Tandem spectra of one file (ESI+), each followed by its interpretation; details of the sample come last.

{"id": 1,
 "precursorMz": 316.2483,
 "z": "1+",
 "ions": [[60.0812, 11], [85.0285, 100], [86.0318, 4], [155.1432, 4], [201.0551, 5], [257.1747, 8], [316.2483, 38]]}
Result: [M+H]+ of CAR 10:0, C17H33NO4; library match, given at the level the spectrum supports. Compound class: acylcarnitine. Retention 242 s.
Peak assignments: m/z 60.0812 C3H10N+; m/z 85.0285 C4H5O2+; m/z 155.1432 C10H19O+; m/z 257.1747 C14H25O4+ loss of C3H9N; m/z 316.2483 C17H34NO4+ (precursor)

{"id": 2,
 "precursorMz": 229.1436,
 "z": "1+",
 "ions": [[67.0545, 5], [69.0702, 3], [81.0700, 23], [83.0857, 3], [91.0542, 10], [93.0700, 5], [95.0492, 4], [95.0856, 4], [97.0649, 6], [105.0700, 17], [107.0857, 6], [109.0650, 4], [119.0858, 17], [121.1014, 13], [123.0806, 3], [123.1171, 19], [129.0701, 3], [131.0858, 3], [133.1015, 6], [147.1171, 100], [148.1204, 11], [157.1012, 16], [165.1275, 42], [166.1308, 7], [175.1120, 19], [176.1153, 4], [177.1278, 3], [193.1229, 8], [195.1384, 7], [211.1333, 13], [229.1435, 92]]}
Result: C12H20O4, [M+H]+: FA 12:2;O2 or an isomer (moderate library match). Only the carbons, unsaturation and extra oxygens of the chain are known. Retention 218 s.
Peak assignments: m/z 67.0545 C5H7+; m/z 69.0702 C5H9+; m/z 81.0700 C6H9+; m/z 83.0857 C6H11+; m/z 91.0542 C7H7+; m/z 93.0700 C7H9+; m/z 95.0492 C6H7O+; m/z 95.0856 C7H11+; m/z 97.0649 C6H9O+; m/z 105.0700 C8H9+; m/z 107.0857 C8H11+; m/z 109.0650 C7H9O+; m/z 119.0858 C9H11+; m/z 121.1014 C9H13+; m/z 123.0806 C8H11O+; m/z 123.1171 C9H15+; m/z 129.0701 C10H9+; m/z 133.1015 C10H13+ loss of C2H8O4; m/z 147.1171 C11H15+ loss of CH6O4; m/z 157.1012 C12H13+ loss of H8O4; m/z 165.1275 C11H17O+ loss of CH2O2 + H2O; m/z 175.1120 C12H15O+ loss of 3 H2O; m/z 193.1229 C12H17O2+ loss of 2 H2O; m/z 229.1435 C12H21O4+ (precursor)

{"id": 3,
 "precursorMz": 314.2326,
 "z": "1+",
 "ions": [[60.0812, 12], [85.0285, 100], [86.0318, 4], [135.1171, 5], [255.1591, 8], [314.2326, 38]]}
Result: CAR 10:1, C17H32NO4, [M]+ (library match). Belongs to acylcarnitine. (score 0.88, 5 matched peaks). Retention 229 s.
Peak assignments: m/z 60.0812 C3H10N+; m/z 85.0285 C4H5O2+; m/z 135.1171 C10H15+; m/z 255.1591 C14H23O4+ loss of C3H9N; m/z 314.2326 C17H32NO4+ (precursor)

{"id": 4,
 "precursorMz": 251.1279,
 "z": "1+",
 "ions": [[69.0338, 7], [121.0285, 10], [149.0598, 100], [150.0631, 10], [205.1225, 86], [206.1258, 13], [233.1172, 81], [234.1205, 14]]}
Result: Likely formula C14H18O4 ([M+H]+, ion C14H19O4+). Class: Organooxygen compounds. Retention 242 s.
Peak assignments: m/z 69.0338 C4H5O+; m/z 121.0285 C7H5O2+; m/z 149.0598 C9H9O2+; m/z 205.1225 C13H17O2+ loss of CH2O2; m/z 233.1172 C14H17O3+ loss of H2O
Candidates for C14H18O4 [M+H]+, with the chance of each: 5-(4-ethoxyphenyl)-3-methyl-5-oxopentanoic acid, CCOc1ccc(C(=O)CC(C)CC(=O)O)cc1, p=0.22; 6-(4-ethoxyphenyl)-6-oxohexanoic acid, CCOc1ccc(C(=O)CCCCC(=O)O)cc1, p=0.17; not listed, p=0.61

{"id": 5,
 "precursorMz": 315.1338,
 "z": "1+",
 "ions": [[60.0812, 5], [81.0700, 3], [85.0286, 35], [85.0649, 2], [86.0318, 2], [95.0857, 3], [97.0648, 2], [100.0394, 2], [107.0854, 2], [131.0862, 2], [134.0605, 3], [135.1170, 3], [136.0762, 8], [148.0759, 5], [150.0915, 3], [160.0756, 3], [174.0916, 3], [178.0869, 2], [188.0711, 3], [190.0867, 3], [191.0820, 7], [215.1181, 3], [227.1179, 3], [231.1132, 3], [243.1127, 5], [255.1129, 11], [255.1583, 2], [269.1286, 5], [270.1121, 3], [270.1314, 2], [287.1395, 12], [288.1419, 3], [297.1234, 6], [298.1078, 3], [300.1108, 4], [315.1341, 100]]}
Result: Likely formula C17H18N2O4 ([M+H]+, ion C17H19N2O4+). Retention 232 s.
Peak assignments: m/z 60.0812 C3H10N+; m/z 81.0700 C6H9+; m/z 85.0286 C4H5O2+; m/z 85.0649 C5H9O+; m/z 95.0857 C7H11+; m/z 97.0648 C6H9O+; m/z 100.0394 C4H6NO2+; m/z 107.0854 C8H11+; m/z 131.0862 C10H11+; m/z 134.0605 C8H8NO+; m/z 135.1170 C10H15+; m/z 136.0762 C8H10NO+; m/z 148.0759 C9H10NO+; m/z 150.0915 C9H12NO+; m/z 160.0756 C10H10NO+; m/z 174.0916 C11H12NO+; m/z 178.0869 C10H12NO2+; m/z 188.0711 C11H10NO2+; m/z 190.0867 C11H12NO2+; m/z 191.0820 C10H11N2O2+; m/z 215.1181 C13H15N2O+; m/z 227.1179 C14H15N2O+ loss of C3H4O3; m/z 231.1132 C13H15N2O2+ loss of C4H4O2; m/z 243.1127 C14H15N2O2+ loss of C3H4O2; m/z 255.1129 C15H15N2O2+ loss of C2H4O2; m/z 269.1286 C16H17N2O2+ loss of CH2O2; m/z 270.1121 C16H16NO3+ loss of CH3NO; m/z 287.1395 C16H19N2O3+ loss of CO; m/z 297.1234 C17H17N2O3+ loss of H2O; m/z 298.1078 C17H16NO4+ loss of NH3; m/z 300.1108 C16H16N2O4+•; m/z 315.1341 C17H19N2O4+ (precursor)
Candidates, with the chance of each: Cc1cc(C)c(N2C(=O)CCC2=O)c(C)c1N1C(=O)CCC1=O as [M+H]+, p=0.06; C=CC1=C(C)C(=O)NC1=Cc1[nH]c(C=O)c(CCC(=O)O)c1C as [M+H]+, p=0.05; C=CC1=C(C)C(=Cc2[nH]c(C=O)c(CCC(=O)O)c2C)NC1=O as [M+H]+, p=0.04; CC=CC=CC(O)=C1C(=O)C2(C)C(=O)C(C)(O)C1C1NC(=O)NC12 as [M+H-H2O]+, p=0.03; not listed, p=0.82

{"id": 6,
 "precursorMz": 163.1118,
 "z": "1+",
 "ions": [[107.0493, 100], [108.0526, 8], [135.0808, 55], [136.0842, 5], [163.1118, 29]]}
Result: The ion is C11H15O+. Retention 234 s.
Peak assignments: m/z 107.0493 C7H7O+ loss of C4H8; m/z 135.0808 C9H11O+ loss of C2H4; m/z 163.1118 C11H15O+ (precursor)
Candidates for C11H16O2 [M+H-H2O]+, with the chance of each: 1-(4-ethoxyphenyl)propan-1-ol, CCOc1ccc(C(O)CC)cc1, p=0.18; not listed, p=0.82

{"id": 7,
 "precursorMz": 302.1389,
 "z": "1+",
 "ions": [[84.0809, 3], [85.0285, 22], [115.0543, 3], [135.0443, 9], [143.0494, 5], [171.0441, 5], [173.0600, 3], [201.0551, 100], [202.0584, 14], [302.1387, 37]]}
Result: The ion is C17H20NO4+. Retention 218 s.
Peak assignments: m/z 85.0285 C4H5O2+; m/z 135.0443 C8H7O2+; m/z 143.0494 C10H7O+; m/z 171.0441 C11H7O2+; m/z 201.0551 C12H9O3+; m/z 302.1387 C17H20NO4+ (precursor)

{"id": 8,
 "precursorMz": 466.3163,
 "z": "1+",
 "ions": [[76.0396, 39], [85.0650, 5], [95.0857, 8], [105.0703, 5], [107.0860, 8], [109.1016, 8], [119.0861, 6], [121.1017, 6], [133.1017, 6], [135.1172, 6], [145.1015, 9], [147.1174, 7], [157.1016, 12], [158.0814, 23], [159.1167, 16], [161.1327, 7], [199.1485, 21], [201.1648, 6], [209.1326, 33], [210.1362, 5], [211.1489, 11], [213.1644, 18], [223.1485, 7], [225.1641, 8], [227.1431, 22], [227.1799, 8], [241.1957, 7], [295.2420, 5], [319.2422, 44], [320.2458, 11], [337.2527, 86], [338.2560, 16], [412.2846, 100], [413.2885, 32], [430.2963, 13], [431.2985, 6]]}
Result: [M+H]+, C26H43NO6, CC(CCC(=O)NCC(=O)O)C1CCC2C3C(O)CC4CC(O)CCC4(C)C3CC(O)C12C, glycocholic acid [level 2]. Belongs to Steroids and steroid derivatives. Retention 235 s.
Peak assignments: m/z 76.0396 C2H6NO2+; m/z 85.0650 C5H9O+; m/z 95.0857 C7H11+; m/z 105.0703 C8H9+; m/z 107.0860 C8H11+; m/z 109.1016 C8H13+; m/z 119.0861 C9H11+; m/z 121.1017 C9H13+; m/z 133.1017 C10H13+; m/z 135.1172 C10H15+; m/z 145.1015 C11H13+; m/z 147.1174 C11H15+; m/z 157.1016 C12H13+; m/z 158.0814 C7H12NO3+; m/z 159.1167 C12H15+; m/z 161.1327 C12H17+; m/z 199.1485 C15H19+; m/z 201.1648 C15H21+; m/z 209.1326 C16H17+; m/z 211.1489 C16H19+; m/z 213.1644 C16H21+; m/z 223.1485 C17H19+; m/z 225.1641 C17H21+; m/z 227.1431 C16H19O+; m/z 227.1799 C17H23+; m/z 241.1957 C18H25+; m/z 319.2422 C24H31+; m/z 337.2527 C24H33O+; m/z 412.2846 C26H38NO3+ loss of 3 H2O; m/z 430.2963 C26H40NO4+ loss of 2 H2O

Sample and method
Organism: Homo sapiens
Acquired on: Q Exactive
Study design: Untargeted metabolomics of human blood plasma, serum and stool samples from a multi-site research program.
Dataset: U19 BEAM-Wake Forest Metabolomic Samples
